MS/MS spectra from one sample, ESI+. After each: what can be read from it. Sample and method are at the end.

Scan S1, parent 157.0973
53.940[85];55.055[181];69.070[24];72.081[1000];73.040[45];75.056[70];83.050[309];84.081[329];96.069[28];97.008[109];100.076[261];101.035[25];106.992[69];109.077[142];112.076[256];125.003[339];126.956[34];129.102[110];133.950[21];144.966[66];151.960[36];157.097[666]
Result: Ion C7H13N2O2+, likely [M+H]+ of C7H12N2O2; structure open. Elutes at 31 s.
Ranked candidates for C7H12N2O2 [M+H]+: CC(C)C1NC(=O)CNC1=O: 0.09; 3-propylpiperazine-2,5-dione, CCCC1NC(=O)CNC1=O: 0.04; other: 0.87
Assigned peaks: 55.055 = C4H7+; 72.081 = C4H10N+; 73.040 = C2H5N2O+; 75.056 = C2H7N2O+; 83.050 = C5H7O+; 84.081 = C5H10N+; 100.076 = C5H10NO+; 109.077 = C6H9N2+; 112.076 = C6H10NO+; 129.102 = C6H13N2O+; 157.097 = C7H13N2O2+ precursor

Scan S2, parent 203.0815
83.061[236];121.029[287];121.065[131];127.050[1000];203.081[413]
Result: Composition C11H11N2O2+; not identified further. May be an in-source fragment. Elutes at 83 s.
Assigned peaks: 83.061 = C4H7N2+; 121.029 = C7H5O2+; 121.065 = C8H9O+; 127.050 = C5H7N2O2+; 203.081 = C11H11N2O2+ precursor

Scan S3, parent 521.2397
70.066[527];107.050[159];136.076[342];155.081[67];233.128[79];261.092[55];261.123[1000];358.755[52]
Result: Composition C28H33N4O6+; not identified further. Elutes at 94 s.
Assigned peaks: 70.066 = C4H8N+; 107.050 = C7H7O+; 136.076 = C8H10NO+; 155.081 = C7H11N2O2+; 233.128 = C13H17N2O2+; 261.123 = C14H17N2O3+

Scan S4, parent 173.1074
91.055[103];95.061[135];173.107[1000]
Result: Composition C11H13N2+; not identified further. Elutes at 99 s.
Assigned peaks: 91.055 = C7H7+; 95.061 = C5H7N2+; 173.107 = C11H13N2+ precursor

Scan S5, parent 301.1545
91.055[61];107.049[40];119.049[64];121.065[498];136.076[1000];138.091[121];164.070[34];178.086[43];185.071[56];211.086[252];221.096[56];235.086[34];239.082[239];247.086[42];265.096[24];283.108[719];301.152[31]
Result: Ion C17H21N2O3+, likely [M+H]+ of C17H20N2O3; structure open. Elutes at 119 s.
Ranked candidates for C17H20N2O3 [M+H]+: NC(Cc1ccc(O)cc1)C(=O)NCCc1ccc(O)cc1 (in silico): 0.22; other: 0.78
Assigned peaks: 91.055 = C7H7+; 119.049 = C8H7O+; 121.065 = C8H9O+; 136.076 = C8H10NO+; 138.091 = C8H12NO+; 178.086 = C10H12NO2+; 185.071 = C11H9N2O+; 211.086 = C13H11N2O+; 221.096 = C16H13O+; 239.082 = C14H11N2O2+; 301.152 = C17H21N2O3+ precursor

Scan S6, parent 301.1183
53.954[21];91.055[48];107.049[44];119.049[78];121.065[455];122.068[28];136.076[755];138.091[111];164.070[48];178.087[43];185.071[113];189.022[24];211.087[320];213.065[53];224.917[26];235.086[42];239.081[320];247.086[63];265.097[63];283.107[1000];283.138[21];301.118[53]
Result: Ion C16H17N2O4+, likely [M+H]+ of C16H16N2O4; structure open. Elutes at 120 s.
Assigned peaks: 91.055 = C7H7+; 107.049 = C7H7O+; 119.049 = C8H7O+; 121.065 = C8H9O+; 136.076 = C8H10NO+; 138.091 = C8H12NO+; 164.070 = C9H10NO2+; 178.087 = C10H12NO2+; 185.071 = C11H9N2O+; 211.087 = C13H11N2O+; 213.065 = C12H9N2O2+; 235.086 = C15H11N2O+; 239.081 = C14H11N2O2+; 265.097 = C16H13N2O2+; 283.107 = C16H15N2O3+; 301.118 = C16H17N2O4+ precursor

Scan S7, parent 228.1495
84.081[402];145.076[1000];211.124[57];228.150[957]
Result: Ion C14H18N3+, likely [M+H]+ of C14H17N3; structure open. Elutes at 137 s.
Assigned peaks: 84.081 = C5H10N+; 145.076 = C9H9N2+; 211.124 = C14H15N2+; 228.150 = C14H18N3+ precursor

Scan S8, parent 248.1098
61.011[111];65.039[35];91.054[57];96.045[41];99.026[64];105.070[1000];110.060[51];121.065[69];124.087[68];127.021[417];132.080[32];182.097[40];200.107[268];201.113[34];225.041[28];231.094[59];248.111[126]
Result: Ion C14H18NOS+, likely [M+H]+ of C14H17NOS; structure open. Elutes at 137 s.
Ranked candidates for C14H17NOS [M+H]+: CSC=CC=CC(=O)NCCc1ccccc1 (in silico): 0.13; other: 0.87
Assigned peaks: 61.011 = C2H5S+; 91.054 = C7H7+; 96.045 = C5H6NO+; 99.026 = C5H7S+; 105.070 = C8H9+; 110.060 = C6H8NO+; 121.065 = C8H9O+; 127.021 = C6H7OS+; 182.097 = C13H12N+; 200.107 = C13H14NO+; 248.111 = C14H18NOS+ precursor

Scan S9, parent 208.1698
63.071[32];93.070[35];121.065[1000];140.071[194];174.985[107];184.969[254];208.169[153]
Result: Composition C13H22NO+; not identified further. Elutes at 143 s.
Assigned peaks: 121.065 = C8H9O+; 208.169 = C13H22NO+ precursor

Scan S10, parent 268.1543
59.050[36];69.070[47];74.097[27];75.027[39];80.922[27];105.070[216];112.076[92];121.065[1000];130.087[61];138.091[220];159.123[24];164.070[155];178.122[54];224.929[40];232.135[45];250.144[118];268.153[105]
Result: Ion C14H22NO4+, likely [M+H]+ of C14H21NO4; structure open. Elutes at 150 s.
Ranked candidates for C14H21NO4 [M+H]+: CC(C)(CO)C(O)C(=O)NCCc1ccc(O)cc1 (in silico): 0.22; other: 0.78
Assigned peaks: 69.070 = C5H9+; 105.070 = C8H9+; 112.076 = C6H10NO+; 121.065 = C8H9O+; 130.087 = C6H12NO2+; 138.091 = C8H12NO+; 164.070 = C9H10NO2+; 178.122 = C11H16NO+; 250.144 = C14H20NO3+; 268.153 = C14H22NO4+ precursor

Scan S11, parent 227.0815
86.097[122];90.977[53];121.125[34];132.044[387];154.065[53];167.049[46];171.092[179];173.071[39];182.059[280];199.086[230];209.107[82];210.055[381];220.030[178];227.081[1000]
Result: Composition C13H11N2O2+; not identified further. Elutes at 153 s.
Assigned peaks: 132.044 = C8H6NO+; 154.065 = C11H8N+; 167.049 = C12H7O+; 171.092 = C11H11N2+; 173.071 = C10H9N2O+; 182.059 = C12H8NO+; 199.086 = C12H11N2O+; 210.055 = C13H8NO2+; 227.081 = C13H11N2O2+ precursor

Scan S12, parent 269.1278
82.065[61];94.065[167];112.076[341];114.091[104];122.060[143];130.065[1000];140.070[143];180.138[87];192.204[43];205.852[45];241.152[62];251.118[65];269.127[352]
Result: Composition C16H17N2O2+; not identified further. Elutes at 155 s.
Assigned peaks: 82.065 = C5H8N+; 94.065 = C6H8N+; 112.076 = C6H10NO+; 114.091 = C6H12NO+; 122.060 = C7H8NO+; 130.065 = C9H8N+; 140.070 = C7H10NO2+; 251.118 = C16H15N2O+; 269.127 = C16H17N2O2+ precursor

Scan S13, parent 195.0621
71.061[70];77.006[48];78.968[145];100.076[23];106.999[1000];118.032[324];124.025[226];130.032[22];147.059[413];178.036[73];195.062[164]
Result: Composition C6H15N2OS2+; not identified further. Elutes at 161 s.
Assigned peaks: 71.061 = C3H7N2+; 77.006 = C2H5OS+; 78.968 = CH3S2+; 106.999 = C3H7S2+; 118.032 = C4H8NOS+; 124.025 = C3H10NS2+; 147.059 = C5H11N2OS+; 178.036 = C6H12NOS2+; 195.062 = C6H15N2OS2+ precursor

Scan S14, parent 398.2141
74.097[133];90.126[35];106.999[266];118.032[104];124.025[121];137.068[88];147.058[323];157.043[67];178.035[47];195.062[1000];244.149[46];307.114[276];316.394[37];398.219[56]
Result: Unknown. Elutes at 161 s.

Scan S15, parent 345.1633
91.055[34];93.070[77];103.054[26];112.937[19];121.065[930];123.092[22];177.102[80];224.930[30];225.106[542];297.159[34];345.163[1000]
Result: Composition C19H25N2O2S+; not identified further. Elutes at 171 s.
Assigned peaks: 93.070 = C7H9+; 121.065 = C8H9O+; 177.102 = C10H13N2O+; 225.106 = C11H17N2OS+; 345.163 = C19H25N2O2S+ precursor

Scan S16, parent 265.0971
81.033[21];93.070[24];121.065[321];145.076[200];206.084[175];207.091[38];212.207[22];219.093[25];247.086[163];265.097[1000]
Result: Best ion formula, uncertain: C16H13N2O2+. Elutes at 173 s.
Ranked candidates for C16H12N2O2 [M+H]+: Perlolyrine, OCc1ccc(-c2nccc3c2[nH]c2ccccc23)o1: 0.46; [2-(9H-pyrido[3,4-b]indol-1-yl)furan-3-yl]methanol, OCc1ccoc1-c1nccc2c1[nH]c1ccccc12: 0.06; other: 0.48
Assigned peaks: 81.033 = C5H5O+; 121.065 = C8H9O+; 145.076 = C9H9N2+; 206.084 = C14H10N2+•; 207.091 = C14H11N2+; 247.086 = C16H11N2O+; 265.097 = C16H13N2O2+ precursor

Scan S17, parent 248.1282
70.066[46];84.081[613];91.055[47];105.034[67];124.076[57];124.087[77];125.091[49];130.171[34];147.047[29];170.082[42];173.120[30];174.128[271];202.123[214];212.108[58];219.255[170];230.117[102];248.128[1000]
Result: Ion C14H18NO3+, likely [M+H]+ of C14H17NO3; structure open. Elutes at 173 s.
Assigned peaks: 70.066 = C4H8N+; 84.081 = C5H10N+; 91.055 = C7H7+; 105.034 = C7H5O+; 124.076 = C7H10NO+; 170.082 = C8H12NO3+; 174.128 = C12H16N+; 202.123 = C13H16NO+; 212.108 = C14H14NO+; 230.117 = C14H16NO2+; 248.128 = C14H18NO3+ precursor

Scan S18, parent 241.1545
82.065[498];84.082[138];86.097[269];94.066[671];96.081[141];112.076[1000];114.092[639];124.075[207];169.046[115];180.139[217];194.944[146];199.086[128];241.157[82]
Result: Composition C12H21N2O3+; not identified further. Elutes at 174 s.
Assigned peaks: 82.065 = C5H8N+; 84.082 = C5H10N+; 86.097 = C5H12N+; 94.066 = C6H8N+; 96.081 = C6H10N+; 112.076 = C6H10NO+; 114.092 = C6H12NO+; 124.075 = C7H10NO+; 180.139 = C11H18NO+; 241.157 = C12H21N2O3+ precursor

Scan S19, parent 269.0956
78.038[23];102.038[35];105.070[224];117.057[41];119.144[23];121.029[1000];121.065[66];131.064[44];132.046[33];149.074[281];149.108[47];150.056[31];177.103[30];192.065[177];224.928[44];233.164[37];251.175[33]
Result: Composition C12H17N2O3S+; not identified further. Elutes at 177 s.
Assigned peaks: 105.070 = C8H9+; 121.029 = C7H5O2+; 121.065 = C8H9O+; 131.064 = C5H11N2S+; 149.074 = C5H13N2OS+; 149.108 = C9H13N2+; 192.065 = C10H10NO3+

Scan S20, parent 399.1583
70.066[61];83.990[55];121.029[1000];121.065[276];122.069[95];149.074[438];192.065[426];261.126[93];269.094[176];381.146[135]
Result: Ion C18H27N2O6S+, likely [M+H]+ of C18H26N2O6S; structure open. Elutes at 178 s.
Ranked candidates for C18H26N2O6S [M+H]+: CC(C)(CO)C(O)C(=O)NCCC(=O)NCCSC(=O)c1ccc(O)cc1 (in silico): 0.10; CC(C)(CO)C(O)C(=O)NCCC(=O)NCCSC(=O)c1ccccc1O (in silico): 0.06; other: 0.84
Assigned peaks: 70.066 = C4H8N+; 83.990 = C3H2NS+; 121.029 = C7H5O2+; 121.065 = C8H9O+; 149.074 = C5H13N2OS+; 192.065 = C10H10NO3+; 261.126 = C11H21N2O3S+

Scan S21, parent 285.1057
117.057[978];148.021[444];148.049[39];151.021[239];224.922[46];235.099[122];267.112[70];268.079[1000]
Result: Ion C16H17N2OS+, likely [M+H]+ of C16H16N2OS; structure open. Elutes at 178 s.
Assigned peaks: 117.057 = C8H7N+•; 148.021 = C8H6NS+; 151.021 = C8H7OS+; 235.099 = C16H13NO+•; 268.079 = C16H14NOS+

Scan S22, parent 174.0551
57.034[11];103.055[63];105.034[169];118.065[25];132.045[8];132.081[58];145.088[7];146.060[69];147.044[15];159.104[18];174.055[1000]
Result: Best ion formula, uncertain: C10H8NO2+. Elutes at 181 s.
Assigned peaks: 103.055 = C8H7+; 105.034 = C7H5O+; 118.065 = C8H8N+; 132.045 = C8H6NO+; 146.060 = C9H8NO+; 147.044 = C9H7O2+; 174.055 = C10H8NO2+ precursor

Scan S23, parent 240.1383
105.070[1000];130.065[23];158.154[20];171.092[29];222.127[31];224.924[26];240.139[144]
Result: Composition C16H18NO+; not identified further. Elutes at 182 s.
Assigned peaks: 105.070 = C8H9+; 240.139 = C16H18NO+ precursor

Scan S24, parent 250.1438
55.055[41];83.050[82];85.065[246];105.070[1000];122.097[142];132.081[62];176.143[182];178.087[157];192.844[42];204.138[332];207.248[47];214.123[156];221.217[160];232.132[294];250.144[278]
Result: Composition C14H20NO3+; not identified further. Elutes at 183 s.
Assigned peaks: 55.055 = C4H7+; 83.050 = C5H7O+; 85.065 = C5H9O+; 105.070 = C8H9+; 122.097 = C8H12N+; 132.081 = C9H10N+; 176.143 = C12H18N+; 178.087 = C10H12NO2+; 204.138 = C13H18NO+; 214.123 = C14H16NO+; 250.144 = C14H20NO3+ precursor

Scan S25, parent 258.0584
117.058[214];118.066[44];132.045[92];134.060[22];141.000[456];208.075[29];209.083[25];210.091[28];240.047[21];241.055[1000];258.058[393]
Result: Ion C14H12NO2S+, likely [M+H]+ of C14H11NO2S; structure open. Likely class: Indoles and derivatives. Elutes at 184 s.
Ranked candidates for C14H11NO2S [M+H]+: O=S(c1ccc(O)cc1)c1c[nH]c2ccccc12 (in silico): 0.21; other: 0.79
Assigned peaks: 117.058 = C8H7N+•; 118.066 = C8H8N+; 132.045 = C8H6NO+; 141.000 = C6H5O2S+; 241.055 = C14H11NOS+•; 258.058 = C14H12NO2S+ precursor

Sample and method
Source: Escherichia coli
Instrument: Q Exactive HF
Preparation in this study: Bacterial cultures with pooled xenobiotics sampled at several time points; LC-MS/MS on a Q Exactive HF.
Run details: treatment: control (no xenobiotics); time: time point 8; method: Q Exactive HF
Dataset: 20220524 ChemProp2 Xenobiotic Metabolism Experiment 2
